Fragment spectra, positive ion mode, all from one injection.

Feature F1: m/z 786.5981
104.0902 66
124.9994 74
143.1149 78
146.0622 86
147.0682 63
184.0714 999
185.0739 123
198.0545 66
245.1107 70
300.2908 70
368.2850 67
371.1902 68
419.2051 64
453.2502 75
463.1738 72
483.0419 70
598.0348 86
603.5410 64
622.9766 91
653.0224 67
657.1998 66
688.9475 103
Fragments are those of a phosphatidylcholine. Mass fits PC 36:2, C44H84NO8P, as [M+H]+. Retention time: 324 s.
Peaks: 198.0545 = C12H8NO2+; 124.9994 = C2H6O4P+

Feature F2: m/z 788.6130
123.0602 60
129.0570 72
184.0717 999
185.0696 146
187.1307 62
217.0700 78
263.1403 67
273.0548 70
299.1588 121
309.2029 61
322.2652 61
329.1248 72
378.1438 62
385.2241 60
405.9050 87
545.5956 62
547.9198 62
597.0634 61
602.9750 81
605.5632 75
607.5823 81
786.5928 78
[M+H]+ of PC 36:1, C44H86NO8P (rule-based lipid annotation). Retention time: 326 s.
Peaks: 607.5823 = C43H75O+ loss of CH12NO7P; 309.2029 = C18H29O4+; 299.1588 = C12H28O6P+

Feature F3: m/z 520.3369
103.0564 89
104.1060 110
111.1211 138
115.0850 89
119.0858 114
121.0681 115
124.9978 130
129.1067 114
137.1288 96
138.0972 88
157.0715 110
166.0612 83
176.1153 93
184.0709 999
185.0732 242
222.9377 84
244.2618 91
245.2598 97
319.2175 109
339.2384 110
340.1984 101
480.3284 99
LPC 18:2, C26H50NO7P, [M+H]+; lysophosphatidylcholine by its class-specific fragments. Retention time: 362 s.
Peaks: 244.2618 = C15H34NO+; 166.0612 = C5H13NO3P+; 119.0858 = C9H11+; 104.1060 = C5H14NO+

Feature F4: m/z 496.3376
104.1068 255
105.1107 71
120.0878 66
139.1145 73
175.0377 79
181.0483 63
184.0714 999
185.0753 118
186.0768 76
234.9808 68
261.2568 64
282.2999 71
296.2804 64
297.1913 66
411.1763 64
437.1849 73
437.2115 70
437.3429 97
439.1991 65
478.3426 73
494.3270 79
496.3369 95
Fragments are those of a lysophosphatidylcholine. Mass fits LPC 16:0, C24H50NO7P, as [M+H]+. Branching and the place of the chain on the backbone are not determined. Retention time: 376 s.
Peaks: 496.3369 = C24H51NO7P+ (precursor); 261.2568 = C19H33+; 181.0483 = C9H9O4+; 175.0377 = C10H7O3+; 104.1068 = C5H14NO+

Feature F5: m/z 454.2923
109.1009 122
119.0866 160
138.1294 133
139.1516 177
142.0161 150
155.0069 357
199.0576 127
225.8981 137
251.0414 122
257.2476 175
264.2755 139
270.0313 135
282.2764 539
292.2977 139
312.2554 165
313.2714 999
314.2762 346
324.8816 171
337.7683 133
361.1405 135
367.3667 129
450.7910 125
LPE 16:0, C21H44NO7P, [M+H]+; lysophosphatidylethanolamine by its class-specific fragments. Retention time: 382 s.
Peaks: 313.2714 = C19H37O3+ loss of C2H8NO4P; 292.2977 = C20H38N+ loss of CH7O7P; 282.2764 = C18H36NO+ loss of C3H9O6P; 257.2476 = C16H33O2+ loss of C5H12NO5P; 109.1009 = C8H13+

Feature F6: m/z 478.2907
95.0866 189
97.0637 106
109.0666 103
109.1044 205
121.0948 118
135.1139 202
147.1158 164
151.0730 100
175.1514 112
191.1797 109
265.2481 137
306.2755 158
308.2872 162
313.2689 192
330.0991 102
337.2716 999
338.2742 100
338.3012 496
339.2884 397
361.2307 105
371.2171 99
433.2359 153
LPE 18:2, C23H44NO7P, [M+H]+; lysophosphatidylethanolamine by its class-specific fragments. Retention time: 385 s.
Peaks: 433.2359 = C21H38O7P+ loss of C2H7N; 371.2171 = C16H36O7P+ loss of C7H9N; 339.2884 = C21H39O3+ loss of C2H6NO4P; 337.2716 = C21H37O3+ loss of C2H8NO4P; 191.1797 = C14H23+; 147.1158 = C11H15+; 97.0637 = C6H9O+

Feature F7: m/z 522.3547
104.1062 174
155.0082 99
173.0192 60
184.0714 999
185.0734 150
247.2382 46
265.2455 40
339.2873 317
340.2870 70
Level 3: LPC 18:1 | C26H52NO7P | [M+H]+. Retention time: 401 s.
Peaks: 339.2873 = C21H39O3+ loss of C5H14NO4P; 173.0192 = C3H10O6P+; 104.1062 = C5H14NO+

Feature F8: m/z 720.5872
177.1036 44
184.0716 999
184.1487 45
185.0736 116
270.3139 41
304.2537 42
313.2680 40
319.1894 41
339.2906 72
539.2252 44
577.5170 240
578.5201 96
[M+H]+ of PC O-32:0, C40H82NO7P (rule-based lipid annotation). Retention time: 458 s.
Peaks: 577.5170 = C37H69O4+ loss of C3H14NO3P; 319.1894 = C19H27O4+; 270.3139 = C18H40N+

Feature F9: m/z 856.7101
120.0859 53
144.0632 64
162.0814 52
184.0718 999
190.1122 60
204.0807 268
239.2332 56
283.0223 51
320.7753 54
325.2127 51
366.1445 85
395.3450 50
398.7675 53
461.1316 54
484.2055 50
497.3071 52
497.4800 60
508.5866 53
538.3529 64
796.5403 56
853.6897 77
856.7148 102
ether phosphatidylcholine; PC O-42:2; C50H98NO7P; [M+H]+. Retention time: 479 s.
Peaks: 856.7148 = C50H99NO7P+ (precursor); 204.0807 = C15H10N+

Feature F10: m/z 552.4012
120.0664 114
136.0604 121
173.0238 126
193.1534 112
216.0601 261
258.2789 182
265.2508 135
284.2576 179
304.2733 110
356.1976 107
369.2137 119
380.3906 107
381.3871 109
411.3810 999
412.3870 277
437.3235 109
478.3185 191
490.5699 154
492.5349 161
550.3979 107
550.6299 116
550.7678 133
[M+H]+ of LPE 23:0, C28H58NO7P (rule-based lipid annotation). Branching and the place of the chain on the backbone are not determined. Retention time: 524 s.
Peaks: 411.3810 = C26H51O3+ loss of C2H8NO4P; 284.2576 = C17H34NO2+; 265.2508 = C18H33O+; 258.2789 = C16H36NO+; 136.0604 = C4H10NO4+

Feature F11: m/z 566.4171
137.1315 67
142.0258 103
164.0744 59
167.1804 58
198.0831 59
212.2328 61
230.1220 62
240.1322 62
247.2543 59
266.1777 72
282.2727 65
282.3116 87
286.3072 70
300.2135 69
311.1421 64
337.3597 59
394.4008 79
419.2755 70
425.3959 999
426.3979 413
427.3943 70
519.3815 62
LPE 24:0, C29H60NO7P, [M+H]+; lysophosphatidylethanolamine by its class-specific fragments. The spectrum gives chain length, not branching or attachment site. Retention time: 557 s.
Peaks: 519.3815 = C28H56O6P+ loss of CH5NO; 425.3959 = C27H53O3+ loss of C2H8NO4P; 394.4008 = C26H52NO+ loss of C3H9O6P; 142.0258 = C2H9NO4P+; 137.1315 = C10H17+

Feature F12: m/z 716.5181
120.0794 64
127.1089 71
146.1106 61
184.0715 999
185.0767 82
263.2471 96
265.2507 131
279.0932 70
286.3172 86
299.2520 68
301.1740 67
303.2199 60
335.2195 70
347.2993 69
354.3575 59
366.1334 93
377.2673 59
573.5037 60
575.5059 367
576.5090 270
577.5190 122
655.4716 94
Ion formula C39H75NO8P+; adduct and structure open. Likely class: Glycerophospholipids. (p = 0.99). Retention time: 568 s.
Peaks: 655.4716 = C37H68O7P+ loss of C2H7NO; 577.5190 = C37H69O4+ loss of C2H6NO4P; 576.5090 = C33H71NO4P+ loss of C6H4O4; 377.2673 = C23H37O4+; 335.2195 = C20H31O4+; 265.2507 = C18H33O+; 120.0794 = C8H10N+

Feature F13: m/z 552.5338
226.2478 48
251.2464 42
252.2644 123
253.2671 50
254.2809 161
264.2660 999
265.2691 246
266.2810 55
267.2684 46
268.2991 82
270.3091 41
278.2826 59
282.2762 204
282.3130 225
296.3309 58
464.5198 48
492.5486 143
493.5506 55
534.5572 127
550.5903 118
Level 3: Cer 18:1;O2/17:0 | C35H69NO3 | [M+H]+. Double-bond positions are not determined. Retention time: 709 s.
Peaks: 464.5198 = C32H66N+ loss of C3H4O3; 296.3309 = C20H42N+; 282.3130 = C19H40N+; 282.2762 = C18H36NO+; 278.2826 = C19H36N+; 268.2991 = C18H38N+; 267.2684 = C18H35O+; 264.2660 = C18H34N+

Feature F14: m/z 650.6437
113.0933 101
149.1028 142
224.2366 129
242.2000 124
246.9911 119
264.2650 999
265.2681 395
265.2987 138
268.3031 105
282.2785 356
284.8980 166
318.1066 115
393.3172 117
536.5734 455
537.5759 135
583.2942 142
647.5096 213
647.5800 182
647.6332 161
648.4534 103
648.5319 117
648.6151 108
[M+H]+ of Cer 18:1;O2/24:0, C42H83NO3 (rule-based lipid annotation). Retention time: 715 s.
Peaks: 536.5734 = C36H74NO+ loss of C6H10O2; 282.2785 = C18H36NO+; 224.2366 = C15H30N+

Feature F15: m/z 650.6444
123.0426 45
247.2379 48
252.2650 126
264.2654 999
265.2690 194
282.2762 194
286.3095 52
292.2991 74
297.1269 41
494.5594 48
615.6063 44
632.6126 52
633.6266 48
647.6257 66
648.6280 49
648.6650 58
Head-group and chain ions give ceramide: Cer 18:1;O2/24:0, C42H83NO3, [M+H]+. Retention time: 768 s.
Peaks: 615.6063 = C42H79O2+ loss of H2O + NH3; 292.2991 = C20H38N+; 286.3095 = C18H40NO+; 282.2762 = C18H36NO+; 123.0426 = C7H7O2+

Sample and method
Organism: Homo sapiens
MS platform: maXis
Study design: Sputum from cystic fibrosis patients was cultured at different pH values (5 to 8.5) to see how pH changes the sputum metabolome. Each patient sample is compared across the pH series, with uncultured sputum and a control series (Con) also included.
Material: cystic fibrosis sputum
Clinical group: cystic fibrosis
Treatment: culture in medium at set pH
Dose: pH 5.5
Project: WinCF pH Experiment Dec 2015
